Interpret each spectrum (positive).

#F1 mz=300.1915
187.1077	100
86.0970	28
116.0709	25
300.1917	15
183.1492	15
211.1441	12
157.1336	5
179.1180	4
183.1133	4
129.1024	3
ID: Ion C14H26N3O4+, likely [M+H]+ of C14H25N3O4; structure open. Estimated probability 1.00. tR 109 s.
Fragment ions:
86.0970 = C5H12N+
116.0709 = C5H10NO2+
157.1336 = C8H17N2O+
179.1180 = C10H15N2O+
183.1492 = C10H19N2O+
187.1077 = C8H15N2O3+
211.1441 = C11H19N2O2+ (loss of C3H7NO2)
300.1917 = C14H26N3O4+ (precursor)

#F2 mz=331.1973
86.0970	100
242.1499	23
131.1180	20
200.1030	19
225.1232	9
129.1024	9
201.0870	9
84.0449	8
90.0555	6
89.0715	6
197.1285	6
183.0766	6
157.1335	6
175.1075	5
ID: Ion C14H27N4O5+, likely [M+H]+ of C14H26N4O5; structure open. Estimated probability 0.97. tR 114 s.
Possible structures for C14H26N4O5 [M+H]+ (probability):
Leu-Gln-Ala, CC(C)CC(N)C(=O)NC(CCC(N)=O)C(=O)NC(C)C(=O)O: 0.16
Ile-Gln-Ala, CCC(C)C(N)C(=O)NC(CCC(N)=O)C(=O)NC(C)C(=O)O: 0.13
none of these: 0.71
Fragment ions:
84.0449 = C4H6NO+
86.0970 = C5H12N+
89.0715 = C3H9N2O+
90.0555 = C3H8NO2+
129.1024 = C6H13N2O+
131.1180 = C6H15N2O+
157.1335 = C8H17N2O+
175.1075 = C7H15N2O3+
183.0766 = C8H11N2O3+
197.1285 = C10H17N2O2+
200.1030 = C8H14N3O3+
201.0870 = C8H13N2O4+
225.1232 = C11H17N2O3+
242.1499 = C11H20N3O3+ (loss of C3H7NO2)

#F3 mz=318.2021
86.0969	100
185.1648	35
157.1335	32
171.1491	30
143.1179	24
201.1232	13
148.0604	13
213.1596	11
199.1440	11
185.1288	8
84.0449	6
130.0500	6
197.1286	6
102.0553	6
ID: Ion C14H28N3O5+, likely [M+H]+ of C14H27N3O5; structure open. Estimated probability 1.00. tR 69 s.
Fragment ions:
84.0449 = C4H6NO+
86.0969 = C5H12N+
102.0553 = C4H8NO2+
130.0500 = C5H8NO3+
143.1179 = C7H15N2O+
148.0604 = C5H10NO4+
157.1335 = C8H17N2O+
171.1491 = C9H19N2O+
185.1288 = C9H17N2O2+
185.1648 = C10H21N2O+
197.1286 = C10H17N2O2+
199.1440 = C10H19N2O2+
201.1232 = C9H17N2O3+
213.1596 = C11H21N2O2+

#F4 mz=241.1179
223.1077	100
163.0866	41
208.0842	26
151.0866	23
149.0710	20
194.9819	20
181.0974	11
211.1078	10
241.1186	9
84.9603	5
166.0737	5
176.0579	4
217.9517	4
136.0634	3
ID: Ion C11H17N2O4+, likely [M+H]+ of C11H16N2O4; structure open. Estimated probability 0.95. tR 30 s.
Fragment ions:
149.0710 = C8H9N2O+ (loss of C3H8O3)
151.0866 = C8H11N2O+ (loss of C3H6O3)
163.0866 = C9H11N2O+ (loss of C2H6O3)
181.0974 = C9H13N2O2+ (loss of C2H4O2)
208.0842 = C10H12N2O3+•
211.1078 = C10H15N2O3+ (loss of CH2O)
223.1077 = C11H15N2O3+ (loss of H2O)
241.1186 = C11H17N2O4+ (precursor)

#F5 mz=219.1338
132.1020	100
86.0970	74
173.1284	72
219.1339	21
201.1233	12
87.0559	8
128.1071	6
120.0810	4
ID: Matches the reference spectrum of Serylleucine. Formula C9H18N2O4, ion [M+H]+, structure CC(C)CC(NC(=O)C(N)CO)C(=O)O. Stereochemistry is not determined. tR 75 s.
Fragment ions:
86.0970 = C5H12N+
87.0559 = C3H7N2O+
132.1020 = C6H14NO2+ (loss of C3H5NO2)
173.1284 = C8H17N2O2+ (loss of CH2O2)
201.1233 = C9H17N2O3+ (loss of H2O)
219.1339 = C9H19N2O4+ (precursor)

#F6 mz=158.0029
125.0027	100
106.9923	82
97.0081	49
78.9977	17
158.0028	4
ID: Not annotated. tR 34 s.

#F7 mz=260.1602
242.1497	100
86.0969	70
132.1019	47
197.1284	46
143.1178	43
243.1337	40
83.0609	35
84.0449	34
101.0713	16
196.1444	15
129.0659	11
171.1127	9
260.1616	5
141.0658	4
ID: Ion C11H22N3O4+, likely [M+H]+ of C11H21N3O4; structure open. Likely class: Carboxylic acids and derivatives. Estimated probability 0.99. tR 113 s.
Possible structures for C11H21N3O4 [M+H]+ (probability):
Gln-Ile, CCC(C)C(NC(=O)C(N)CCC(N)=O)C(=O)O: 0.10
Gln-Leu, CC(C)CC(NC(=O)C(N)CCC(N)=O)C(=O)O: 0.06
none of these: 0.84
Fragment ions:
83.0609 = C4H7N2+
84.0449 = C4H6NO+
86.0969 = C5H12N+
101.0713 = C4H9N2O+
129.0659 = C5H9N2O2+
132.1019 = C6H14NO2+
141.0658 = C6H9N2O2+
143.1178 = C7H15N2O+
171.1127 = C8H15N2O2+ (loss of C3H7NO2)
196.1444 = C10H18N3O+ (loss of CH2O2 + H2O)
197.1284 = C10H17N2O2+ (loss of CH5NO2)
242.1497 = C11H20N3O3+ (loss of H2O)
243.1337 = C11H19N2O4+ (loss of NH3)
260.1616 = C11H22N3O4+ (precursor)

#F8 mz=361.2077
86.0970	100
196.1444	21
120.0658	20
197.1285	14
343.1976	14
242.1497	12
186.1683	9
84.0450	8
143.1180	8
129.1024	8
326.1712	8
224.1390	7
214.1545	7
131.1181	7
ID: Ion C15H29N4O6+, likely [M+H]+ of C15H28N4O6; structure open. Estimated probability 0.98. tR 92 s.
Fragment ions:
84.0450 = C4H6NO+
86.0970 = C5H12N+
120.0658 = C4H10NO3+
129.1024 = C6H13N2O+
131.1181 = C6H15N2O+
143.1180 = C7H15N2O+
196.1444 = C10H18N3O+
197.1285 = C10H17N2O2+
214.1545 = C10H20N3O2+
224.1390 = C11H18N3O2+
242.1497 = C11H20N3O3+
326.1712 = C15H24N3O5+ (loss of H2O + NH3)
343.1976 = C15H27N4O5+ (loss of H2O)

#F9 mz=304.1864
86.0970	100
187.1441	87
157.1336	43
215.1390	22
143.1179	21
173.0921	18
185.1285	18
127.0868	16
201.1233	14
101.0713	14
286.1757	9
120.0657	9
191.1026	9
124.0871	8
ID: Ion C13H26N3O5+, likely [M+H]+ of C13H25N3O5; structure open. Estimated probability 0.98. tR 87 s.
Possible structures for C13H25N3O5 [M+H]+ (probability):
Leu-Ala-Thr, CC(C)CC(N)C(=O)NC(C)C(=O)NC(C(=O)O)C(C)O: 0.11
none of these: 0.89
Fragment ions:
86.0970 = C5H12N+
101.0713 = C4H9N2O+
120.0657 = C4H10NO3+
124.0871 = C6H10N3+
127.0868 = C6H11N2O+
143.1179 = C7H15N2O+
157.1336 = C8H17N2O+
173.0921 = C7H13N2O3+
185.1285 = C9H17N2O2+
187.1441 = C9H19N2O2+
191.1026 = C7H15N2O4+
201.1233 = C9H17N2O3+
215.1390 = C10H19N2O3+ (loss of C3H7NO2)
286.1757 = C13H24N3O4+ (loss of H2O)

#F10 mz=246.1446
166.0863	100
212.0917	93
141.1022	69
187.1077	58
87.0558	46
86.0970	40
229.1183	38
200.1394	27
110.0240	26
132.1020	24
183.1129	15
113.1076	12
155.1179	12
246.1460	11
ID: Ion C10H20N3O4+, likely [M+H]+ of C10H19N3O4; structure open. Likely class: Carboxylic acids and derivatives. Estimated probability 0.99. tR 99 s.
Possible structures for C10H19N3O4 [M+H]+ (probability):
Asparaginyl-Isoleucine, CCC(C)C(NC(=O)C(N)CC(N)=O)C(=O)O: 0.18
Asn-Leu, CC(C)CC(NC(=O)C(N)CC(N)=O)C(=O)O: 0.04
none of these: 0.78
Fragment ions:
86.0970 = C5H12N+
87.0558 = C3H7N2O+
110.0240 = C5H4NO2+
113.1076 = C6H13N2+
132.1020 = C6H14NO2+
141.1022 = C7H13N2O+
155.1179 = C8H15N2O+ (loss of C2H5NO3)
166.0863 = C9H12NO2+ (loss of CH8N2O2)
183.1129 = C9H15N2O2+ (loss of CH5NO2)
187.1077 = C8H15N2O3+ (loss of C2H5NO)
200.1394 = C9H18N3O2+ (loss of CH2O2)
229.1183 = C10H17N2O4+ (loss of NH3)
246.1460 = C10H20N3O4+ (precursor)

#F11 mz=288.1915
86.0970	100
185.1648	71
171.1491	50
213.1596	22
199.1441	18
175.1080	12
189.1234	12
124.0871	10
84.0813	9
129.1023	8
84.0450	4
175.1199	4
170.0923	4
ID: Ion C13H26N3O4+, likely [M+H]+ of C13H25N3O4; structure open. Estimated probability 1.00. tR 69 s.
Fragment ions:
84.0450 = C4H6NO+
84.0813 = C5H10N+
86.0970 = C5H12N+
124.0871 = C6H10N3+
129.1023 = C6H13N2O+
170.0923 = C7H12N3O2+
171.1491 = C9H19N2O+
175.1080 = C7H15N2O3+
185.1648 = C10H21N2O+
189.1234 = C8H17N2O3+ (loss of C5H9NO)
199.1441 = C10H19N2O2+ (loss of C3H7NO2)
213.1596 = C11H21N2O2+ (loss of C2H5NO2)

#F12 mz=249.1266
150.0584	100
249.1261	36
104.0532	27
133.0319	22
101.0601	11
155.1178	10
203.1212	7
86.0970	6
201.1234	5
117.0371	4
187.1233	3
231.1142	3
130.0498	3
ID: Level 3: related to the [M+H]+ ion of Met-C4:0, CCCC(=O)NC(CCSC)C(=O)O, with +CH3N (+29.0265 Da). 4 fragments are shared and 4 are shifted. So [M+H]+ of C10H20N2O3S. The link is tentative. tR 93 s.
Fragment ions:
104.0532 = C4H10NS+
133.0319 = C5H9O2S+
150.0584 = C5H12NO2S+ (loss of C5H9NO)
155.1178 = C8H15N2O+ (loss of C2H6O2S)
201.1234 = C9H17N2O3+ (loss of CH4S)
203.1212 = C9H19N2OS+ (loss of CH2O2)
249.1261 = C10H21N2O3S+ (precursor)

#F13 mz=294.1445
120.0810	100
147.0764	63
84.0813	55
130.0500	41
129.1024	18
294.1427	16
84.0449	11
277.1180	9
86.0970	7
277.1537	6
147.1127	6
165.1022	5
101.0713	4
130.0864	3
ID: [M+H]+, C14H19N3O4, NC(=O)CCC(NC(=O)C(N)Cc1ccccc1)C(=O)O, Phe-Gln [level 2]. tR 69 s.
Fragment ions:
84.0449 = C4H6NO+
84.0813 = C5H10N+
86.0970 = C5H12N+
101.0713 = C4H9N2O+
120.0810 = C8H10N+ phenylalanine immonium
129.1024 = C6H13N2O+
130.0500 = C5H8NO3+ (piece *C(CCC(N)=O)C(=O)O)
130.0864 = C6H12NO2+
147.0764 = C5H11N2O3+ (piece *NC(CCC(N)=O)C(=O)O)
147.1127 = C6H15N2O2+
165.1022 = C9H13N2O+ (piece *NC(=O)C(N)Cc1ccccc1)
277.1180 = C14H17N2O4+ (loss of NH3)
294.1427 = C14H20N3O4+ (precursor)

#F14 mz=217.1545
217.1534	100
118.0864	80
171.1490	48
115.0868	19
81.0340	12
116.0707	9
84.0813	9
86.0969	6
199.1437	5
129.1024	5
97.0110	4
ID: Ion C10H21N2O3+, likely [M+H]+ of C10H20N2O3; structure open. Estimated probability 0.95. tR 67 s.
Fragment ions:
81.0340 = C5H5O+
84.0813 = C5H10N+
86.0969 = C5H12N+
115.0868 = C5H11N2O+
116.0707 = C5H10NO2+
118.0864 = C5H12NO2+ (loss of C5H9NO)
129.1024 = C6H13N2O+ (loss of C4H8O2)
171.1490 = C9H19N2O+ (loss of CH2O2)
199.1437 = C10H19N2O2+ (loss of H2O)
217.1534 = C10H21N2O3+ (precursor)

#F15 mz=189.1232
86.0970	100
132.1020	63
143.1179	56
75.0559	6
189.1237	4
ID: Ion C8H17N2O3+, likely [M+H]+ of C8H16N2O3; structure open. Likely class: Carboxylic acids and derivatives. Estimated probability 0.98. tR 96 s.
Possible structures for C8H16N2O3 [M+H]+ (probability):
Gly-Ile, CCC(C)C(NC(=O)CN)C(=O)O: 0.16
Gly-Leu, CC(C)CC(NC(=O)CN)C(=O)O: 0.12
none of these: 0.72
Fragment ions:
75.0559 = C2H7N2O+
86.0970 = C5H12N+
132.1020 = C6H14NO2+ (loss of C2H3NO)
143.1179 = C7H15N2O+ (loss of CH2O2)
189.1237 = C8H17N2O3+ (precursor)

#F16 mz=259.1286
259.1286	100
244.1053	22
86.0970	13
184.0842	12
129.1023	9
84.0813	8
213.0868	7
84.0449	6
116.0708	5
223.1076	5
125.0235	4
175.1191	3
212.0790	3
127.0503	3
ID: Ion C11H19N2O5+, likely [M+H]+ of C11H18N2O5; structure open. Estimated probability 0.93. tR 53 s.
Fragment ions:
84.0449 = C4H6NO+
84.0813 = C5H10N+
86.0970 = C5H12N+
116.0708 = C5H10NO2+
125.0235 = C6H5O3+
127.0503 = C5H7N2O2+
129.1023 = C6H13N2O+
184.0842 = C8H12N2O3+•
212.0790 = C9H12N2O4+•
213.0868 = C9H13N2O4+ (loss of C2H6O)
223.1076 = C11H15N2O3+ (loss of 2 H2O)
244.1053 = C10H16N2O5+•
259.1286 = C11H19N2O5+ (precursor)

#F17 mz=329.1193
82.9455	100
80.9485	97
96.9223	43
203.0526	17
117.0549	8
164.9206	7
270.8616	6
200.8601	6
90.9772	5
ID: Unknown. tR 34 s.

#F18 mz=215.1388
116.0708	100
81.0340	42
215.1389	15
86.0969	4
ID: The ion is C10H19N2O3+. Likely class: Carboxylic acids and derivatives. May be an in-source fragment. Estimated probability 1.00. tR 61 s.
Fragment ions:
81.0340 = C5H5O+
86.0969 = C5H12N+
116.0708 = C5H10NO2+ (loss of C5H9NO)
215.1389 = C10H19N2O3+ (precursor)

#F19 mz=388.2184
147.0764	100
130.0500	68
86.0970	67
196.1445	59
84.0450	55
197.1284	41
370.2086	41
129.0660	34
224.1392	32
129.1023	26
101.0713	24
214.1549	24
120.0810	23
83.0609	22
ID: Ion C16H30N5O6+, likely [M+H]+ of C16H29N5O6; structure open. Likely class: Polypeptides. Estimated probability 0.99. tR 72 s.
Possible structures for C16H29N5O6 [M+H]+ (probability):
Gln-Leu-Gln, CC(C)CC(NC(=O)C(N)CCC(N)=O)C(=O)NC(CCC(N)=O)C(=O)O: 0.43
Gln-Ile-Gln, CCC(C)C(NC(=O)C(N)CCC(N)=O)C(=O)NC(CCC(N)=O)C(=O)O: 0.06
none of these: 0.51
Fragment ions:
83.0609 = C4H7N2+
84.0450 = C4H6NO+
86.0970 = C5H12N+
101.0713 = C4H9N2O+
120.0810 = C8H10N+
129.0660 = C5H9N2O2+
129.1023 = C6H13N2O+
130.0500 = C5H8NO3+
147.0764 = C5H11N2O3+
196.1445 = C10H18N3O+
197.1284 = C10H17N2O2+
214.1549 = C10H20N3O2+
224.1392 = C11H18N3O2+
370.2086 = C16H28N5O5+ (loss of H2O)

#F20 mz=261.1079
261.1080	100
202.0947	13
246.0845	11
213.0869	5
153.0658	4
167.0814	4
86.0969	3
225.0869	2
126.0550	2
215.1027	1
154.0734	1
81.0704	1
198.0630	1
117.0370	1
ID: Ion C10H17N2O6+, likely [M+H]+ of C10H16N2O6; structure open. Estimated probability 0.99. tR 51 s.
Possible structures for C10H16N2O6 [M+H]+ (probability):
COC1=C(N)CC(O)(CO)C(O)C1=NCC(=O)O (in silico): 0.12
COC1=C(N)C(O)C(O)(CO)CC1=NCC(=O)O (in silico): 0.07
none of these: 0.81
Fragment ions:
81.0704 = C6H9+
86.0969 = C5H12N+
126.0550 = C6H8NO2+
153.0658 = C7H9N2O2+
154.0734 = C7H10N2O2+•
167.0814 = C8H11N2O2+ (loss of C2H6O4)
213.0869 = C9H13N2O4+ (loss of CH4O2)
215.1027 = C9H15N2O4+ (loss of CH2O2)
225.0869 = C10H13N2O4+ (loss of 2 H2O)
246.0845 = C9H14N2O6+•
261.1080 = C10H17N2O6+ (precursor)

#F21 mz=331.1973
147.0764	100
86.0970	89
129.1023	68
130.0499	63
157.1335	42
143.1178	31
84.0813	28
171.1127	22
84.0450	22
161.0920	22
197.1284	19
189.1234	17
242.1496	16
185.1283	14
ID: Ion C14H27N4O5+, likely [M+H]+ of C14H26N4O5; structure open. Estimated probability 0.99. tR 62 s.
Fragment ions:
84.0450 = C4H6NO+
84.0813 = C5H10N+
86.0970 = C5H12N+
129.1023 = C6H13N2O+
130.0499 = C5H8NO3+
143.1178 = C7H15N2O+
147.0764 = C5H11N2O3+
157.1335 = C8H17N2O+
161.0920 = C6H13N2O3+
171.1127 = C8H15N2O2+
185.1283 = C9H17N2O2+
189.1234 = C8H17N2O3+
197.1284 = C10H17N2O2+
242.1496 = C11H20N3O3+ (loss of C3H7NO2)

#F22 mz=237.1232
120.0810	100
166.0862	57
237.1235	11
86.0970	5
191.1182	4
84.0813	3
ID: Ion C12H17N2O3+, likely [M+H]+ of C12H16N2O3; structure open. Likely class: Carboxylic acids and derivatives. Estimated probability 1.00. tR 124 s.
Possible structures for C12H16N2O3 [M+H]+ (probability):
Ala-phe, CC(N)C(=O)NC(Cc1ccccc1)C(=O)O: 0.31
none of these: 0.69
Fragment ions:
86.0970 = C5H12N+
120.0810 = C8H10N+
166.0862 = C9H12NO2+ (loss of C3H5NO)
237.1235 = C12H17N2O3+ (precursor)

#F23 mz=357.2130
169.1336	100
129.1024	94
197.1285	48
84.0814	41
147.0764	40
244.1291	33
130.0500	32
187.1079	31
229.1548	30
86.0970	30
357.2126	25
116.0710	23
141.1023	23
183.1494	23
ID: Ion C16H29N4O5+, likely [M+H]+ of C16H28N4O5; structure open. Estimated probability 0.93. tR 80 s.
Fragment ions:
84.0814 = C5H10N+
86.0970 = C5H12N+
116.0710 = C5H10NO2+
129.1024 = C6H13N2O+
130.0500 = C5H8NO3+
141.1023 = C7H13N2O+
147.0764 = C5H11N2O3+
169.1336 = C9H17N2O+
183.1494 = C10H19N2O+
187.1079 = C8H15N2O3+
197.1285 = C10H17N2O2+
229.1548 = C11H21N2O3+
244.1291 = C10H18N3O4+
357.2126 = C16H29N4O5+ (precursor)

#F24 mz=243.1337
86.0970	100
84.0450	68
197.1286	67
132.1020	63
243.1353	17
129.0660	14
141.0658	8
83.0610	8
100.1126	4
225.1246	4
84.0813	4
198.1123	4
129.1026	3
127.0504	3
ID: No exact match. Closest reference: Pyroglutamylvaline, CC(C)C(NC(=O)C1CCC(=O)N1)C(=O)O ([M+H]+ 229.1183), shifted by +14.0157 (+CH2). 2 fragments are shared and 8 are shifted. Formula C11H18N2O4, [M+H]+. Probably one more CH2 (methylated form or homolog); the site is not known. The link is tentative. tR 104 s.
Fragment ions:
84.0450 = C4H6NO+
84.0813 = C5H10N+
86.0970 = C5H12N+
100.1126 = C6H14N+
129.0660 = C5H9N2O2+
132.1020 = C6H14NO2+
197.1286 = C10H17N2O2+ (loss of CH2O2)
225.1246 = C11H17N2O3+ (loss of H2O)
243.1353 = C11H19N2O4+ (precursor)

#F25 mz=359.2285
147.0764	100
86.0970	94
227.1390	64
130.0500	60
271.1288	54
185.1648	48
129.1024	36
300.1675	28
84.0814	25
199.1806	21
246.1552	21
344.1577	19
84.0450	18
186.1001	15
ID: Ion C16H31N4O5+, likely [M+H]+ of C16H30N4O5; structure open. Estimated probability 0.98. tR 80 s.
Fragment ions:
84.0450 = C4H6NO+
84.0814 = C5H10N+
86.0970 = C5H12N+
129.1024 = C6H13N2O+
130.0500 = C5H8NO3+
147.0764 = C5H11N2O3+
185.1648 = C10H21N2O+
199.1806 = C11H23N2O+
227.1390 = C11H19N2O3+
271.1288 = C12H19N2O5+ (loss of C4H12N2)
300.1675 = C14H24N2O5+•

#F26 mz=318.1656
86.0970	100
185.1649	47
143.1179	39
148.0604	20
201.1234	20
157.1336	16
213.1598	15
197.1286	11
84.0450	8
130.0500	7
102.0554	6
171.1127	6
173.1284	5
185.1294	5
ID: Ion C13H24N3O6+, likely [M+H]+ of C13H23N3O6; structure open. Estimated probability 0.98. tR 87 s.
Fragment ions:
84.0450 = C4H6NO+
86.0970 = C5H12N+
102.0554 = C4H8NO2+
130.0500 = C5H8NO3+
143.1179 = C7H15N2O+
148.0604 = C5H10NO4+
157.1336 = C8H17N2O+
171.1127 = C8H15N2O2+
173.1284 = C8H17N2O2+
185.1294 = C9H17N2O2+
185.1649 = C10H21N2O+
197.1286 = C10H17N2O2+
201.1234 = C9H17N2O3+
213.1598 = C11H21N2O2+

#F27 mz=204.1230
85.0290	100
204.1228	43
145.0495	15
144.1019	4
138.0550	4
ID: The ion is C9H18NO4+. Estimated probability 1.00. tR 45 s.
Fragment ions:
85.0290 = C4H5O2+
144.1019 = C7H14NO2+ (loss of C2H4O2)
145.0495 = C6H9O4+ (loss of C3H9N)
204.1228 = C9H18NO4+ (precursor)

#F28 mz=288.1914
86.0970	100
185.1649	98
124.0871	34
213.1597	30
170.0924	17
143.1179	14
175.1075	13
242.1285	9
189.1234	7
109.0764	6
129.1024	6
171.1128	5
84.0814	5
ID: Ion C13H26N3O4+, likely [M+H]+ of C13H25N3O4; structure open. Estimated probability 0.97. tR 114 s.
Fragment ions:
84.0814 = C5H10N+
86.0970 = C5H12N+
109.0764 = C6H9N2+
124.0871 = C6H10N3+
129.1024 = C6H13N2O+
143.1179 = C7H15N2O+
170.0924 = C7H12N3O2+
171.1128 = C8H15N2O2+
175.1075 = C7H15N2O3+
185.1649 = C10H21N2O+
189.1234 = C8H17N2O3+ (loss of C5H9NO)
213.1597 = C11H21N2O2+ (loss of C2H5NO2)

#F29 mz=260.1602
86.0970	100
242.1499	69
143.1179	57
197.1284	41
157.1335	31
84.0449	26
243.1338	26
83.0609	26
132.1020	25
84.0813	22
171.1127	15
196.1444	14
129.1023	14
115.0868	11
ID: Ion C11H22N3O4+, likely [M+H]+ of C11H21N3O4; structure open. Estimated probability 0.99. tR 64 s.
Fragment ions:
83.0609 = C4H7N2+
84.0449 = C4H6NO+
84.0813 = C5H10N+
86.0970 = C5H12N+
115.0868 = C5H11N2O+
129.1023 = C6H13N2O+
132.1020 = C6H14NO2+
143.1179 = C7H15N2O+
157.1335 = C8H17N2O+
171.1127 = C8H15N2O2+ (loss of C3H7NO2)
196.1444 = C10H18N3O+ (loss of CH2O2 + H2O)
197.1284 = C10H17N2O2+ (loss of CH5NO2)
242.1499 = C11H20N3O3+ (loss of H2O)
243.1338 = C11H19N2O4+ (loss of NH3)

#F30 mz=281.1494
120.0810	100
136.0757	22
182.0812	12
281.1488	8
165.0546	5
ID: Ion C14H21N2O4+, likely [M+H]+ of C14H20N2O4; structure open. Likely class: Carboxylic acids and derivatives. Estimated probability 0.86. tR 75 s.
Possible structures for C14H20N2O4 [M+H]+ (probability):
2-(5-aminopentanoylamino)-3-(4-hydroxyphenyl)propanoic acid, NCCCCC(=O)NC(Cc1ccc(O)cc1)C(=O)O: 0.28
Val-Tyr, CC(C)C(N)C(=O)NC(Cc1ccc(O)cc1)C(=O)O: 0.05
none of these: 0.67
Fragment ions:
120.0810 = C8H10N+
136.0757 = C8H10NO+
165.0546 = C9H9O3+
182.0812 = C9H12NO3+ (loss of C5H9NO)
281.1488 = C14H21N2O4+ (precursor)

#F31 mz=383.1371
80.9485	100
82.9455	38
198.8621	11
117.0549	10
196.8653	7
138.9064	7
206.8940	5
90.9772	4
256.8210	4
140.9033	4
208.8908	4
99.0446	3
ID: Unassigned. tR 34 s.

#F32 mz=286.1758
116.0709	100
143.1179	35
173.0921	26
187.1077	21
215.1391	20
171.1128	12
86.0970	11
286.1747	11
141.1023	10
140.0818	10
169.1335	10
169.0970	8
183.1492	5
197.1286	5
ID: Ion C13H24N3O4+, likely [M+H]+ of C13H23N3O4; structure open. Estimated probability 0.97. tR 70 s.
Possible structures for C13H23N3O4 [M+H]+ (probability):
CC(C)CC(N)C(=O)NCC(=O)N1CCCC1C(=O)O: 0.21
Ile-Gly-Pro, CCC(C)C(N)C(=O)NCC(=O)N1CCCC1C(=O)O: 0.05
none of these: 0.74
Fragment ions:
86.0970 = C5H12N+
116.0709 = C5H10NO2+
140.0818 = C6H10N3O+
141.1023 = C7H13N2O+
143.1179 = C7H15N2O+
169.0970 = C8H13N2O2+
169.1335 = C9H17N2O+
171.1128 = C8H15N2O2+
173.0921 = C7H13N2O3+
183.1492 = C10H19N2O+
187.1077 = C8H15N2O3+ (loss of C5H9NO)
197.1286 = C10H17N2O2+ (loss of C3H7NO2)
215.1391 = C10H19N2O3+ (loss of C3H5NO)
286.1747 = C13H24N3O4+ (precursor)

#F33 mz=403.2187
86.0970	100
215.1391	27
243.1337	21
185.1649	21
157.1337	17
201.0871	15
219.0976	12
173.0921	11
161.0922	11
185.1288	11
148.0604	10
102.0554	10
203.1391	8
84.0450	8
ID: Ion C17H31N4O7+, likely [M+H]+ of C17H30N4O7; structure open. Likely class: Polypeptides. Estimated probability 0.96. tR 118 s.
Fragment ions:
84.0450 = C4H6NO+
86.0970 = C5H12N+
102.0554 = C4H8NO2+
148.0604 = C5H10NO4+
157.1337 = C8H17N2O+
161.0922 = C6H13N2O3+
173.0921 = C7H13N2O3+
185.1288 = C9H17N2O2+
185.1649 = C10H21N2O+
201.0871 = C8H13N2O4+
203.1391 = C9H19N2O3+
215.1391 = C10H19N2O3+
219.0976 = C8H15N2O5+
243.1337 = C11H19N2O4+

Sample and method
Source given for the study: environmental samples
MS platform: Q Exactive
Material: seawater dissolved organic matter
Method: DDA acquisition, positive mode
Project: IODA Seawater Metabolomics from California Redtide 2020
